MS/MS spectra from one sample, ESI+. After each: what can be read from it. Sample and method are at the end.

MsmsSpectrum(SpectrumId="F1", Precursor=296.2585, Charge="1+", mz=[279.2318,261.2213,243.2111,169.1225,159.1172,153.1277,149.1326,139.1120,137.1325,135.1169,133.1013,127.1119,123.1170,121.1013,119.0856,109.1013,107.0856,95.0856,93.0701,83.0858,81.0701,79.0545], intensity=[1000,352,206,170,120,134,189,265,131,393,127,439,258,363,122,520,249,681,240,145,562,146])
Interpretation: The ion is C18H34NO2+. Likely class: Fatty Acyls. RT 614 s.
Peaks:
  79.0545: C6H7+
  81.0701: C6H9+
  83.0858: C6H11+
  93.0701: C7H9+
  95.0856: C7H11+
  107.0856: C8H11+
  109.1013: C8H13+
  119.0856: C9H11+
  121.1013: C9H13+
  123.1170: C9H15+
  127.1119: C8H15O+
  133.1013: C10H13+
  135.1169: C10H15+
  137.1325: C10H17+
  139.1120: C9H15O+
  149.1326: C11H17+
  153.1277: C10H17O+
  159.1172: C12H15+
  169.1225: C10H17O2+
  243.2111: C18H27+ (2 H2O + NH3 lost)
  261.2213: C18H29O+ (H2O + NH3 lost)
  279.2318: C18H31O2+ (NH3 lost)

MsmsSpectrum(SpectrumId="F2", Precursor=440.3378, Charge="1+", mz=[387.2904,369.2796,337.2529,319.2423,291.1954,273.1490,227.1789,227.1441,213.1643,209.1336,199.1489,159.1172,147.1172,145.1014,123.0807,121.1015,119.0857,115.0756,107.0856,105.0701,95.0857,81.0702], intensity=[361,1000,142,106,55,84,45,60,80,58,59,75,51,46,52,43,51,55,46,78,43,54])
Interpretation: C25H42O5, [M+NH4]+: Cholic Acid, Methyl Ester or an isomer (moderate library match). C1C(O)CCC2(C)C1CC(O)C1C2CC(O)C2(C)C(C(C)CCC(=O)OC)CCC12. Class: Lipids and lipid-like molecules > Steroids and steroid derivatives. RT 594 s.
Peaks:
  115.0756: C6H11O2+
  159.1172: C12H15+
  199.1489: C15H19+
  209.1336: C16H17+
  213.1643: C16H21+
  337.2529: C24H33O+
  369.2796: C25H37O2+ (H9NO3 lost)
  387.2904: C25H39O3+ (2 H2O + NH3 lost)

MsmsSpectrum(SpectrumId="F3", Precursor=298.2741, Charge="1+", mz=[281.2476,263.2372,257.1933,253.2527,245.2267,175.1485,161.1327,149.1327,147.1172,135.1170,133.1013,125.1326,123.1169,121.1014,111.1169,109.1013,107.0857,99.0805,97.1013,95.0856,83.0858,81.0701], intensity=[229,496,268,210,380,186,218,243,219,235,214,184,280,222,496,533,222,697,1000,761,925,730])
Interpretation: The ion is C18H36NO2+. Likely class: Fatty Acyls. RT 622 s.
Peaks:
  81.0701: C6H9+
  83.0858: C6H11+
  95.0856: C7H11+
  97.1013: C7H13+
  99.0805: C6H11O+
  107.0857: C8H11+
  109.1013: C8H13+
  111.1169: C8H15+
  121.1014: C9H13+
  123.1169: C9H15+
  125.1326: C9H17+
  133.1013: C10H13+
  135.1170: C10H15+
  147.1172: C11H15+
  149.1327: C11H17+
  161.1327: C12H17+
  245.2267: C18H29+ (2 H2O + NH3 lost)
  253.2527: C17H33O+ (CH3NO lost)
  263.2372: C18H31O+ (H2O + NH3 lost)
  281.2476: C18H33O2+ (NH3 lost)

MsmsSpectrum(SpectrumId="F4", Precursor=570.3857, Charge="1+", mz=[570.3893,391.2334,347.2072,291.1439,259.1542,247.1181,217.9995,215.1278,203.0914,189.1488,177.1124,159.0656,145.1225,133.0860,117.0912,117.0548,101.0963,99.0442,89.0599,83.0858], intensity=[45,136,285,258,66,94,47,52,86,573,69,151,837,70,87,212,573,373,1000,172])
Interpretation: Ion C27H56NO11+, likely [M+NH4]+ of C27H52O11; structure open. RT 604 s.
Peaks:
  83.0858: C6H11+
  89.0599: C4H9O2+
  99.0442: C5H7O2+
  101.0963: C6H13O+
  117.0548: C5H9O3+
  117.0912: C6H13O2+
  133.0860: C6H13O3+
  145.1225: C8H17O2+
  159.0656: C7H11O4+
  177.1124: C8H17O4+
  189.1488: C10H21O3+
  203.0914: C9H15O5+
  215.1278: C11H19O4+
  247.1181: C11H19O6+
  259.1542: C13H23O5+
  291.1439: C13H23O7+
  570.3893: C27H56NO11+ (precursor)
Ranked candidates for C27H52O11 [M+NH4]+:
  CCCCOCCOCCOCCOCCOC(=O)CCCC(=O)OCCOCCOCCOCCCC (in silico): 13%
  other: 87%

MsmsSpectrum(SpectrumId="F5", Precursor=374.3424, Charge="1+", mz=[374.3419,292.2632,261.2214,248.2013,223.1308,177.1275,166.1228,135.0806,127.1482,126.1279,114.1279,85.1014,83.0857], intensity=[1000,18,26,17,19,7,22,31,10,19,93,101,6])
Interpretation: Ion C25H44NO+, likely [M+H]+ of C25H43NO; structure open. Likely class: Benzene and substituted derivatives. RT 603 s.
Peaks:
  83.0857: C6H11+
  85.1014: C6H13+
  114.1279: C7H16N+
  126.1279: C8H16N+
  127.1482: C9H19+
  135.0806: C9H11O+
  166.1228: C10H16NO+
  177.1275: C12H17O+
  248.2013: C16H26NO+
  261.2214: C18H29O+
  292.2632: C19H34NO+ (C6H10 lost)
  374.3419: C25H44NO+ (precursor)

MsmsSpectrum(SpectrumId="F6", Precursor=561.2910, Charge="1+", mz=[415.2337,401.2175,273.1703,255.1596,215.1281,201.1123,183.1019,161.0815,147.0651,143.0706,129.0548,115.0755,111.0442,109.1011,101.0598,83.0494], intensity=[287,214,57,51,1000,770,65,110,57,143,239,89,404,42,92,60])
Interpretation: Ion C27H45O12+, likely [M+H]+ of C27H44O12; structure open. Likely class: Carboxylic acids and derivatives. RT 588 s.
Peaks:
  83.0494: C5H7O+
  101.0598: C5H9O2+
  109.1011: C8H13+
  111.0442: C6H7O2+
  115.0755: C6H11O2+
  129.0548: C6H9O3+
  143.0706: C7H11O3+
  147.0651: C6H11O4+
  161.0815: C7H13O4+
  183.1019: C10H15O3+
  201.1123: C10H17O4+
  215.1281: C11H19O4+
  255.1596: C14H23O4+
  273.1703: C14H25O5+
  401.2175: C20H33O8+
  415.2337: C21H35O8+

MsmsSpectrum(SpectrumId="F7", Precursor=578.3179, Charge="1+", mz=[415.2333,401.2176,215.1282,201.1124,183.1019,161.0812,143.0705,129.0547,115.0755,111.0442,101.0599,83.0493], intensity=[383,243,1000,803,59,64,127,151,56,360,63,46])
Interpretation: Ion C27H48NO12+, likely [M+NH4]+ of C27H44O12; structure open. Likely class: Carboxylic acids and derivatives. RT 588 s.
Peaks:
  83.0493: C5H7O+
  101.0599: C5H9O2+
  111.0442: C6H7O2+
  115.0755: C6H11O2+
  129.0547: C6H9O3+
  143.0705: C7H11O3+
  161.0812: C7H13O4+
  183.1019: C10H15O3+
  201.1124: C10H17O4+
  215.1282: C11H19O4+
  401.2176: C20H33O8+
  415.2333: C21H35O8+
Ranked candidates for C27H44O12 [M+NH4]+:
  COC(=O)CCCCC(=O)OCCCCOC(=O)CCCCC(=O)OCCCCOC(=O)CCCCC(=O)O (in silico): 15%
  other: 85%

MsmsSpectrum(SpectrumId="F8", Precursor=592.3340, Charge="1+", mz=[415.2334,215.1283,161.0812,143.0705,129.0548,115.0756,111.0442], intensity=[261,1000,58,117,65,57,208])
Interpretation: Ion C28H50NO12+, likely [M+NH4]+ of C28H46O12; structure open. RT 617 s.
Peaks:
  111.0442: C6H7O2+
  115.0756: C6H11O2+
  129.0548: C6H9O3+
  143.0705: C7H11O3+
  161.0812: C7H13O4+
  215.1283: C11H19O4+
  415.2334: C21H35O8+

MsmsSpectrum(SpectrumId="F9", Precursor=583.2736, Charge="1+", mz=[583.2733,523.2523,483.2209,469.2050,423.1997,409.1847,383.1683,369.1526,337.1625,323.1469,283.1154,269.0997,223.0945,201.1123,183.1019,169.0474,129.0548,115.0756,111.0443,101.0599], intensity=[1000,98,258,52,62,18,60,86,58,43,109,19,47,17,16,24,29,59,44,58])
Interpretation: Ion C27H44NaO12+, likely [M+Na]+ of C27H44O12; structure open. RT 608 s.
Peaks:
  101.0599: C5H9O2+
  111.0443: C6H7O2+
  115.0756: C6H11O2+
  129.0548: C6H9O3+
  169.0474: C6H10NaO4+
  183.1019: C10H15O3+
  201.1123: C10H17O4+
  223.0945: C10H16NaO4+
  269.0997: C11H18NaO6+
  283.1154: C12H20NaO6+
  323.1469: C15H24NaO6+
  337.1625: C16H26NaO6+
  369.1526: C16H26NaO8+
  383.1683: C17H28NaO8+
  409.1847: C19H30NaO8+
  423.1997: C20H32NaO8+
  469.2050: C21H34NaO10+
  483.2209: C22H36NaO10+
  523.2523: C25H40NaO10+ (C2H4O2 lost)
  583.2733: C27H44NaO12+ (precursor)

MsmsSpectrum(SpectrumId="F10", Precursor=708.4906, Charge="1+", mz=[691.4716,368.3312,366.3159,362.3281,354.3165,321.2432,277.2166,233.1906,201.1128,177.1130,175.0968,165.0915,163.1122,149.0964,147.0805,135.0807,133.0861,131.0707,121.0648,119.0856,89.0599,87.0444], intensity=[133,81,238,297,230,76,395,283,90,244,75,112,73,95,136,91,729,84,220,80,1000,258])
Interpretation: The ion is C36H70NO12+. RT 621 s.
Peaks:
  87.0444: C4H7O2+
  89.0599: C4H9O2+
  119.0856: C9H11+
  121.0648: C8H9O+
  131.0707: C6H11O3+
  133.0861: C6H13O3+
  135.0807: C9H11O+
  147.0805: C10H11O+
  149.0964: C10H13O+
  163.1122: C11H15O+
  165.0915: C10H13O2+
  175.0968: C8H15O4+
  177.1130: C8H17O4+
  201.1128: C10H17O4+
  233.1906: C16H25O+
  277.2166: C18H29O2+
  321.2432: C20H33O3+
  354.3165: C25H40N+
  362.3281: C20H44NO4+
  366.3159: C26H40N+
  368.3312: C26H42N+

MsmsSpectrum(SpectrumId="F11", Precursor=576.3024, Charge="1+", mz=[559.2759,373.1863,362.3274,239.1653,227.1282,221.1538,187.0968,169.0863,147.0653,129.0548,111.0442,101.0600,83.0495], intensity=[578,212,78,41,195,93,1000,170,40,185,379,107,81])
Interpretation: Ion C27H46NO12+, likely [M+NH4]+ of C27H42O12; structure open. RT 602 s.
Peaks:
  83.0495: C5H7O+
  101.0600: C5H9O2+
  111.0442: C6H7O2+
  129.0548: C6H9O3+
  147.0653: C6H11O4+
  169.0863: C9H13O3+
  187.0968: C9H15O4+
  221.1538: C14H21O2+
  227.1282: C12H19O4+
  239.1653: C14H23O3+
  373.1863: C18H29O8+
  559.2759: C27H43O12+ (NH3 lost)

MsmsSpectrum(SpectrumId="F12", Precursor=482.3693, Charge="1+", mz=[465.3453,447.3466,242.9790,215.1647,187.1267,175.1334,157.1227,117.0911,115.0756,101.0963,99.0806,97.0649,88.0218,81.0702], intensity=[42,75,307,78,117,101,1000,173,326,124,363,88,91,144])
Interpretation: Ion C24H52NO8+, likely [M+NH4]+ of C24H48O8; structure open. RT 583 s.
Peaks:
  81.0702: C6H9+
  97.0649: C6H9O+
  99.0806: C6H11O+
  101.0963: C6H13O+
  115.0756: C6H11O2+
  117.0911: C6H13O2+
  157.1227: C9H17O2+
  175.1334: C9H19O3+
  215.1647: C12H23O3+
Ranked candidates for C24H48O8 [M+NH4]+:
  C=CCOCC(C)OCC(C)OCC(C)OCC(C)OCC(C)OCC(C)OCC(C)O (in silico): 16%
  1,5,9,13,17,21,25,29-octaoxacyclodotriacontane, C1COCCCOCCCOCCCOCCCOCCCOCCCOCCCOC1: 5%
  CCC(C)(C)C(=O)OCCCOCCCOCCCOCCCOCCCOCCCO: 5%
  other: 74%

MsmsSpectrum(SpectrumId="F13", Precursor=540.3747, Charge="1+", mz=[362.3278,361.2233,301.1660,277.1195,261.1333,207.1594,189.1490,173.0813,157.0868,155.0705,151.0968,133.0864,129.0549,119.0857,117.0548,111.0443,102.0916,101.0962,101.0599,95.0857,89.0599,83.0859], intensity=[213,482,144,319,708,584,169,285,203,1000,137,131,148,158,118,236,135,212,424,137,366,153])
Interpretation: The ion is C26H54NO10+. RT 616 s.
Peaks:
  83.0859: C6H11+
  89.0599: C4H9O2+
  95.0857: C7H11+
  101.0599: C5H9O2+
  101.0962: C6H13O+
  111.0443: C6H7O2+
  117.0548: C5H9O3+
  119.0857: C9H11+
  129.0549: C6H9O3+
  133.0864: C6H13O3+
  151.0968: C6H15O4+
  155.0705: C8H11O3+
  157.0868: C8H13O3+
  173.0813: C8H13O4+
  189.1490: C10H21O3+
  207.1594: C10H23O4+
  261.1333: C12H21O6+
  362.3278: C20H44NO4+

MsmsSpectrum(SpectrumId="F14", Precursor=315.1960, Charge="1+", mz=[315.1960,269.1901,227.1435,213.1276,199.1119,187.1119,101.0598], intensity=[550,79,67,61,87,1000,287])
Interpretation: Neutral formula C20H26O3 ([M+H]+); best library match 1,4a-dimethyl-9-oxo-7-propan-2-yl-3,4,10,10a-tetrahydro-2H-phenanthrene-1-carboxylic acid, SMILES CC(C)c1ccc2c(c1)C(=O)CC1C(C)(C(=O)O)CCCC21C. (Prenol lipids). RT 609 s.
Peaks:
  187.1119: C13H15O+
  199.1119: C14H15O+
  213.1276: C15H17O+
  227.1435: C16H19O+ (C4H8O2 lost)
  269.1901: C19H25O+ (CH2O2 lost)
  315.1960: C20H27O3+ (precursor)

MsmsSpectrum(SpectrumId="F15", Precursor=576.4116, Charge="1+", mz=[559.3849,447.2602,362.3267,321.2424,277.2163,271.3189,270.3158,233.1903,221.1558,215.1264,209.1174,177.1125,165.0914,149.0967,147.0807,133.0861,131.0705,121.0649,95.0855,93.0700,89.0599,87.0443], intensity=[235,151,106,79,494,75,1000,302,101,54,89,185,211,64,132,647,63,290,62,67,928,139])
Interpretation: The ion is C30H58NO9+. RT 624 s.
Peaks:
  87.0443: C4H7O2+
  89.0599: C4H9O2+
  93.0700: C7H9+
  95.0855: C7H11+
  121.0649: C8H9O+
  131.0705: C6H11O3+
  133.0861: C6H13O3+
  147.0807: C10H11O+
  149.0967: C10H13O+
  165.0914: C10H13O2+
  177.1125: C8H17O4+
  209.1174: C12H17O3+
  233.1903: C16H25O+
  270.3158: C18H40N+
  277.2163: C18H29O2+
  362.3267: C20H44NO4+
  447.2602: C22H39O9+
  559.3849: C30H55O9+ (NH3 lost)

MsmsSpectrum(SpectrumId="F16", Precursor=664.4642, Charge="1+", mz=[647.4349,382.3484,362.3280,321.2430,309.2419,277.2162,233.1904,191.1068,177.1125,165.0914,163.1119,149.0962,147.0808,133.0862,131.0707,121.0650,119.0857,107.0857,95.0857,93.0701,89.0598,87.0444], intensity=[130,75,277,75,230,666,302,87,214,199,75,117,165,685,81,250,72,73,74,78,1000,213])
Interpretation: The ion is C34H66NO11+. RT 622 s.
Peaks:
  87.0444: C4H7O2+
  89.0598: C4H9O2+
  93.0701: C7H9+
  95.0857: C7H11+
  107.0857: C8H11+
  119.0857: C9H11+
  121.0650: C8H9O+
  131.0707: C6H11O3+
  133.0862: C6H13O3+
  147.0808: C10H11O+
  149.0962: C10H13O+
  163.1119: C11H15O+
  165.0914: C10H13O2+
  177.1125: C8H17O4+
  191.1068: C12H15O2+
  233.1904: C16H25O+
  277.2162: C18H29O2+
  309.2419: C19H33O3+
  321.2430: C20H33O3+
  362.3280: C20H44NO4+

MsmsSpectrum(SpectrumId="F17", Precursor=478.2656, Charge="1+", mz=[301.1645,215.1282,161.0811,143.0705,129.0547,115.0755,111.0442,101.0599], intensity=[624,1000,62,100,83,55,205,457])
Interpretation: Ion C22H40NO10+, likely [M+NH4]+ of C22H36O10; structure open. Likely class: Carboxylic acids and derivatives. RT 595 s.
Peaks:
  101.0599: C5H9O2+
  111.0442: C6H7O2+
  115.0755: C6H11O2+
  129.0547: C6H9O3+
  143.0705: C7H11O3+
  161.0811: C7H13O4+
  215.1282: C11H19O4+
  301.1645: C15H25O6+

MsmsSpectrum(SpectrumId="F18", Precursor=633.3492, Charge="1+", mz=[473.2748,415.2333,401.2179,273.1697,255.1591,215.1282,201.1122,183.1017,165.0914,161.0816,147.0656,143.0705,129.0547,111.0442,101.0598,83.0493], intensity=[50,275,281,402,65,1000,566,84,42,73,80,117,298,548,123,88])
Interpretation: The ion is C31H53O13+. RT 605 s.
Peaks:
  83.0493: C5H7O+
  101.0598: C5H9O2+
  111.0442: C6H7O2+
  129.0547: C6H9O3+
  143.0705: C7H11O3+
  147.0656: C6H11O4+
  161.0816: C7H13O4+
  165.0914: C10H13O2+
  183.1017: C10H15O3+
  201.1122: C10H17O4+
  215.1282: C11H19O4+
  255.1591: C14H23O4+
  273.1697: C14H25O5+
  401.2179: C20H33O8+
  415.2333: C21H35O8+
  473.2748: C24H41O9+

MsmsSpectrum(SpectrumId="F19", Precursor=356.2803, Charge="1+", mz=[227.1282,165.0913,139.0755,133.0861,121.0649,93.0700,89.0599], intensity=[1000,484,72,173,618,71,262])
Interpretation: The ion is C20H38NO4+. Likely class: Benzene and substituted derivatives. RT 626 s.
Peaks:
  93.0700: C7H9+
  121.0649: C8H9O+
  139.0755: C8H11O2+
  165.0913: C10H13O2+
  227.1282: C12H19O4+

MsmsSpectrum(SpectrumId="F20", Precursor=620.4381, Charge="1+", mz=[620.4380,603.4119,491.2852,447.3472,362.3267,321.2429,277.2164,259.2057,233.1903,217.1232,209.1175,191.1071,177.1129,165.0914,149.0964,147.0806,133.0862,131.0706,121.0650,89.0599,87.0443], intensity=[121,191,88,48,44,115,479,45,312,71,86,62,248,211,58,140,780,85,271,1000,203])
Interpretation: Level 3: related to the [M+NH4]+ ion of Nonoxynol-9, CCCCCCCCCc1ccc(OCCOCCOCCOCCOCCOCCOCCOCCOCCO)cc1, with -CH2 (-14.0157 Da). So [M+NH4]+ of C32H58O10. Likely change: one CH2 fewer (demethylated form or lower homolog). The link is tentative. RT 623 s.
Peaks:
  87.0443: C4H7O2+
  89.0599: C4H9O2+
  121.0650: C8H9O+
  131.0706: C6H11O3+
  133.0862: C6H13O3+
  147.0806: C10H11O+
  149.0964: C10H13O+
  165.0914: C10H13O2+
  177.1129: C8H17O4+
  191.1071: C12H15O2+
  209.1175: C12H17O3+
  233.1903: C16H25O+
  259.2057: C18H27O+
  277.2164: C18H29O2+
  321.2429: C20H33O3+
  491.2852: C24H43O10+
  603.4119: C32H59O10+ (NH3 lost)
  620.4380: C32H62NO10+ (precursor)

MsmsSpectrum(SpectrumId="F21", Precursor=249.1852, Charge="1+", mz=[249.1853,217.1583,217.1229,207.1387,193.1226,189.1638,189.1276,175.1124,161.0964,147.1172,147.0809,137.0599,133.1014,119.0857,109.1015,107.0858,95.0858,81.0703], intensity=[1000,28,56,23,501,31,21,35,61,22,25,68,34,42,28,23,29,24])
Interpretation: The ion is C16H25O2+. RT 620 s.
Peaks:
  81.0703: C6H9+
  95.0858: C7H11+
  107.0858: C8H11+
  109.1015: C8H13+
  119.0857: C9H11+
  133.1014: C10H13+
  137.0599: C8H9O2+
  147.0809: C10H11O+
  147.1172: C11H15+
  161.0964: C11H13O+ (C5H12O lost)
  175.1124: C12H15O+ (C4H10O lost)
  189.1276: C13H17O+ (C3H8O lost)
  189.1638: C14H21+ (C2H4O2 lost)
  193.1226: C12H17O2+ (C4H8 lost)
  207.1387: C13H19O2+ (C3H6 lost)
  217.1583: C15H21O+ (CH4O lost)
  249.1853: C16H25O2+ (precursor)

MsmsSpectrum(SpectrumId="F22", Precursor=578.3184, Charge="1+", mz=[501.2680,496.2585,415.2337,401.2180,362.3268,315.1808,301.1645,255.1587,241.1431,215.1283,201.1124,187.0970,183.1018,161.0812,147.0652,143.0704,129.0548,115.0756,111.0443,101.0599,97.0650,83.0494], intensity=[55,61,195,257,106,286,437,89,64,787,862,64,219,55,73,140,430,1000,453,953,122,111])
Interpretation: Ion C27H48NO12+, likely [M+NH4]+ of C27H44O12; structure open. Likely class: Carboxylic acids and derivatives. RT 609 s.
Peaks:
  83.0494: C5H7O+
  97.0650: C6H9O+
  101.0599: C5H9O2+
  111.0443: C6H7O2+
  115.0756: C6H11O2+
  129.0548: C6H9O3+
  143.0704: C7H11O3+
  147.0652: C6H11O4+
  161.0812: C7H13O4+
  183.1018: C10H15O3+
  187.0970: C9H15O4+
  201.1124: C10H17O4+
  215.1283: C11H19O4+
  241.1431: C13H21O4+
  255.1587: C14H23O4+
  301.1645: C15H25O6+
  315.1808: C16H27O6+
  362.3268: C20H44NO4+
  401.2180: C20H33O8+
  415.2337: C21H35O8+
Ranked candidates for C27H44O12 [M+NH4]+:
  COC(=O)CCCCC(=O)OCCCCOC(=O)CCCCC(=O)OCCCCOC(=O)CCCCC(=O)O (in silico): 15%
  other: 85%

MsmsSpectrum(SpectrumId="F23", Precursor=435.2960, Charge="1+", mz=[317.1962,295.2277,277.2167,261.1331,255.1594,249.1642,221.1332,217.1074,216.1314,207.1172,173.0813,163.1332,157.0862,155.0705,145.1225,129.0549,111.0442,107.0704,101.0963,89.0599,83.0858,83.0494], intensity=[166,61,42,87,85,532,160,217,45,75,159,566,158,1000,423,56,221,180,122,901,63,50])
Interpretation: Tentative: Bis[2-(2-butoxyethoxy)ethyl] hexandioate (C22H42O8, [M+H]+), CCCCOCCOCCOC(=O)CCCCC(=O)OCCOCCOCCCC, or a close isomer. RT 621 s.
Peaks:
  83.0494: C5H7O+
  83.0858: C6H11+
  89.0599: C4H9O2+
  101.0963: C6H13O+
  107.0704: C4H11O3+
  111.0442: C6H7O2+
  129.0549: C6H9O3+
  145.1225: C8H17O2+
  155.0705: C8H11O3+
  157.0862: C8H13O3+
  163.1332: C8H19O3+
  173.0813: C8H13O4+
  217.1074: C10H17O5+
  261.1331: C12H21O6+
  317.1962: C16H29O6+

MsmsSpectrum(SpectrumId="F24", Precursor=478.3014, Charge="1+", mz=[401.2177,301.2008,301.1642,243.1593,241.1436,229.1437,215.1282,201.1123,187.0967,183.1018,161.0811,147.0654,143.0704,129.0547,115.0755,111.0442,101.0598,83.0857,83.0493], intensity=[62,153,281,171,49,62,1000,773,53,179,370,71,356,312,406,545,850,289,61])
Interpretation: Ion C23H44NO9+, likely [M+NH4]+ of C23H40O9; structure open. RT 589 s.
Peaks:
  83.0493: C5H7O+
  83.0857: C6H11+
  101.0598: C5H9O2+
  111.0442: C6H7O2+
  115.0755: C6H11O2+
  129.0547: C6H9O3+
  143.0704: C7H11O3+
  147.0654: C6H11O4+
  161.0811: C7H13O4+
  183.1018: C10H15O3+
  187.0967: C9H15O4+
  201.1123: C10H17O4+
  215.1282: C11H19O4+
  229.1437: C12H21O4+
  241.1436: C13H21O4+
  243.1593: C13H23O4+
  301.1642: C15H25O6+
  301.2008: C16H29O5+
  401.2177: C20H33O8+ (C3H11NO lost)

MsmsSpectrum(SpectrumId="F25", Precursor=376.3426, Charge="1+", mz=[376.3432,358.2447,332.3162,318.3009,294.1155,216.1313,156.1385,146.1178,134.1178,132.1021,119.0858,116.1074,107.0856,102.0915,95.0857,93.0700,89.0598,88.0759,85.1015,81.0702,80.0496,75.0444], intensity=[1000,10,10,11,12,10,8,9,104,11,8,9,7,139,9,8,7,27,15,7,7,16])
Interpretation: Ion C21H46NO4+, likely [M]+ of C21H46NO4; structure open. Likely class: Organonitrogen compounds. RT 600 s.
Peaks:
  75.0444: C3H7O2+
  80.0496: C5H6N+
  81.0702: C6H9+
  85.1015: C6H13+
  88.0759: C4H10NO+
  93.0700: C7H9+
  95.0857: C7H11+
  102.0915: C5H12NO+
  107.0856: C8H11+
  116.1074: C6H14NO+
  119.0858: C9H11+
  132.1021: C6H14NO2+
  134.1178: C6H16NO2+
  146.1178: C7H16NO2+
  156.1385: C9H18NO+
  318.3009: C18H40NO3+ (C3H6O lost)
  332.3162: C19H42NO3+ (C2H4O lost)
  376.3432: C21H46NO4+ (precursor)
Ranked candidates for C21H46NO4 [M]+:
  CCCCCCCCCCCCOCC(O)C[N+](C)(CCO)CCCO (in silico): 15%
  CCCCCCCCCCCCOCC(O)C[N+](CC)(CCO)CCO: 4%
  other: 81%

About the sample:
Source given for the study: environmental samples
Mass spectrometer: Q Exactive
Sample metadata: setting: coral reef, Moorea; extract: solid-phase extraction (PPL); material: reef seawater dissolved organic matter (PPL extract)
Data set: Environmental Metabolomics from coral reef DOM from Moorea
